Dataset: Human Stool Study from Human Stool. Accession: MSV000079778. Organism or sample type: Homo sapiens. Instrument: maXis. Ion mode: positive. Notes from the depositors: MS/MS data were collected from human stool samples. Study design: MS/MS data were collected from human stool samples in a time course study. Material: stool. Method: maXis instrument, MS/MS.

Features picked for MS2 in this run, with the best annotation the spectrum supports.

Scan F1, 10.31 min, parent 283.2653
above 60% of base peak: [107.086 [C8H11+ loss of C10H24O2], 121.102 [C9H13+ loss of C9H22O2], 135.117 [C10H15+ loss of C8H20O2], 149.132 [C11H17+ loss of C7H18O2]]
25-60%: [93.071 [C7H9+ loss of C11H26O2], 95.087 [C7H11+ loss of C11H24O2], 97.065 [C6H9O+ loss of C12H26O], 109.102 [C8H13+ loss of C10H22O2], 111.082 [C7H11O+ loss of C11H24O], 125.096 [C8H13O+ loss of C10H22O], 139.112 [C9H15O+ loss of C9H20O], 153.127 [C10H17O+ loss of C8H18O], 163.148, 177.163]
5-25%: [91.055 [C7H7+ loss of C11H28O2], 94.074, 97.102 [C7H13+ loss of C11H22O2], 99.081 [C6H11O+ loss of C12H24O], 105.071 [C8H9+ loss of C10H26O2], 108.090, 110.105, 111.118 [C8H15+ loss of C10H20O2], 123.116 [C9H15+ loss of C9H20O2], 136.120, 150.136, 154.130, 164.150, 167.142 [C11H19O+ loss of C7H16O], 181.159 [C12H21O+ loss of C6H14O], 191.180, 195.173 [C13H23O+ loss of C5H12O], 205.194 [C15H25+ loss of C3H10O2], 209.189 [C14H25O+ loss of C4H10O], 247.241 [C18H31+ loss of 2 H2O], 248.245, 265.250 [C18H33O+ loss of H2O]]
Composition C18H35O2+; not identified further. This ion alone may not settle the call. (p = 0.98)

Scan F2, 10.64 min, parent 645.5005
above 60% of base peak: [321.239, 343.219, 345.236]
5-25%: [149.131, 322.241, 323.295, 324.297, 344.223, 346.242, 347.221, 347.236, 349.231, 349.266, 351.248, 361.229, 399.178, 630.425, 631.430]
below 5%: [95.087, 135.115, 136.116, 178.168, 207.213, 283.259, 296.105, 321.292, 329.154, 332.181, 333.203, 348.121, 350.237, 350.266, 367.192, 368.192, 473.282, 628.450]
Not annotated.

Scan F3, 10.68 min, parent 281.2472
above 60% of base peak: [95.087 [C7H11+ loss of C11H22O2], 107.086 [C8H11+ loss of C10H22O2], 109.101 [C8H13+ loss of C10H20O2], 121.101 [C9H13+ loss of C9H20O2], 135.117 [C10H15+ loss of C8H18O2], 149.133 [C11H17+ loss of C7H16O2]]
25-60%: [93.070 [C7H9+ loss of C11H24O2], 97.065 [C6H9O+ loss of C12H24O], 97.100 [C7H13+ loss of C11H20O2], 105.070 [C8H9+ loss of C10H24O2], 111.079 [C7H11O+ loss of C11H22O], 123.117 [C9H15+ loss of C9H18O2], 125.097 [C8H13O+ loss of C10H20O], 133.102 [C10H13+ loss of C8H20O2], 139.112 [C9H15O+ loss of C9H18O], 141.127 [C9H17O+ loss of C9H16O], 149.022, 153.126 [C10H17O+ loss of C8H16O], 163.147 [C12H19+ loss of C6H14O2]]
5-25%: [91.055 [C7H7+ loss of C11H26O2], 96.089, 99.083, 108.092, 119.085 [C9H11+ loss of C9H22O2], 125.136, 147.115 [C11H15+ loss of C7H18O2], 150.024, 161.134, 167.142 [C11H19O+ loss of C7H14O], 177.163 [C13H21+ loss of C5H12O2], 179.145 [C12H19O+ loss of C6H14O], 181.159 [C12H21O+ loss of C6H12O], 191.177, 195.174 [C13H23O+ loss of C5H10O], 245.224 [C18H29+ loss of 2 H2O], 247.240]
Ion formula probably C18H33O2+. (p = 0.76)

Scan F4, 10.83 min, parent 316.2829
above 60% of base peak: [141.127 [C9H17O+ loss of C9H21NO2], 253.251 [C17H33O+ loss of CH5NO2]]
25-60%: [95.085 [C7H11+], 105.071 [C8H9+], 109.101 [C8H13+], 123.117 [C9H15+ loss of C9H23NO3], 137.132 [C10H17+ loss of C8H21NO3], 147.115 [C11H15+ loss of C7H23NO3], 245.225 [C18H29+ loss of H9NO3]]
5-25%: [93.071 [C7H9+], 97.105, 107.088, 119.085 [C9H11+ loss of C9H27NO3], 121.100 [C9H13+ loss of C9H25NO3], 133.102 [C10H13+ loss of C8H25NO3], 135.116 [C10H15+ loss of C8H23NO3], 137.096 [C9H13O+ loss of C9H25NO2], 142.130, 149.135, 151.046, 151.147 [C11H19+ loss of C7H19NO3], 155.144 [C10H19O+ loss of C8H19NO2], 161.133 [C12H17+ loss of C6H21NO3], 162.133, 163.148 [C12H19+ loss of C6H19NO3], 169.157 [C11H21O+ loss of C7H17NO2], 193.155, 197.192 [C13H25O+ loss of C5H13NO2], 211.178, 235.240 [C17H31+ loss of CH7NO3], 236.241, 246.231, 254.253, 263.235 [C18H31O+ loss of 2 H2O + NH3], 281.250 [C18H33O2+ loss of H2O + NH3], 299.260 [C18H35O3+ loss of NH3]]
Ion C18H38NO3+, likely [M+NH4]+ of C18H34O3; structure open. Likely class: Fatty Acyls. (p = 0.95).
Ranked candidates for C18H34O3 [M+NH4]+: 10-Oxooctadecanoic acid, CCCCCCCCC(=O)CCCCCCCCC(=O)O 48%; 9-Oxooctadecanoic acid, CCCCCCCCCC(=O)CCCCCCCC(=O)O 3%; something else 49%

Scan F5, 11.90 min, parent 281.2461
above 60% of base peak: [95.087 [C7H11+ loss of C11H22O2], 105.071 [C8H9+ loss of C10H24O2], 107.087 [C8H11+ loss of C10H22O2], 109.102 [C8H13+ loss of C10H20O2], 119.086 [C9H11+ loss of C9H22O2], 133.102 [C10H13+ loss of C8H20O2], 147.117 [C11H15+ loss of C7H18O2], 149.023]
25-60%: [93.071 [C7H9+ loss of C11H24O2], 121.101 [C9H13+ loss of C9H20O2], 123.116 [C9H15+ loss of C9H18O2], 135.117 [C10H15+ loss of C8H18O2], 137.097 [C9H13O+ loss of C9H20O], 137.133 [C10H17+ loss of C8H16O2], 149.134 [C11H17+ loss of C7H16O2], 161.134, 163.148 [C12H19+ loss of C6H14O2], 165.127 [C11H17O+ loss of C7H16O], 175.149, 179.141 [C12H19O+ loss of C6H14O], 179.177 [C13H23+ loss of C5H10O2], 245.226 [C18H29+ loss of 2 H2O]]
5-25%: [91.058, 97.103 [C7H13+ loss of C11H20O2], 134.105, 136.122, 139.112 [C9H15O+ loss of C9H18O], 148.117, 153.128 [C10H17O+ loss of C8H16O], 162.135, 164.152, 176.150, 177.161, 189.162, 221.226 [C16H29+ loss of C2H4O2], 263.237 [C18H31O+ loss of H2O]]
Composition C18H33O2+; not identified further. (p = 1.00)

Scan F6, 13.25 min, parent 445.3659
above 60% of base peak: [165.090 [C10H13O2+]]
5-25%: [93.073, 109.101 [C8H13+], 119.083, 135.079 [C9H11O+], 136.089, 146.917, 149.096 [C10H13O+], 163.112 [C11H15O+], 164.082, 166.095, 177.090 [C11H13O2+], 179.104, 188.115, 191.103, 203.104, 205.123 [C13H17O2+], 216.118, 217.117, 219.134, 256.274, 288.229, 427.342, 429.361, 443.341]
below 5%: [105.071 [C8H9+], 123.116 [C9H15+], 164.919, 173.139, 175.086, 201.124, 233.158, 237.222 [C16H29O+], 303.220, 329.248 [C22H33O2+ loss of C7H16O], 428.366]
Composition C29H49O3+; not identified further. (p = 0.92)
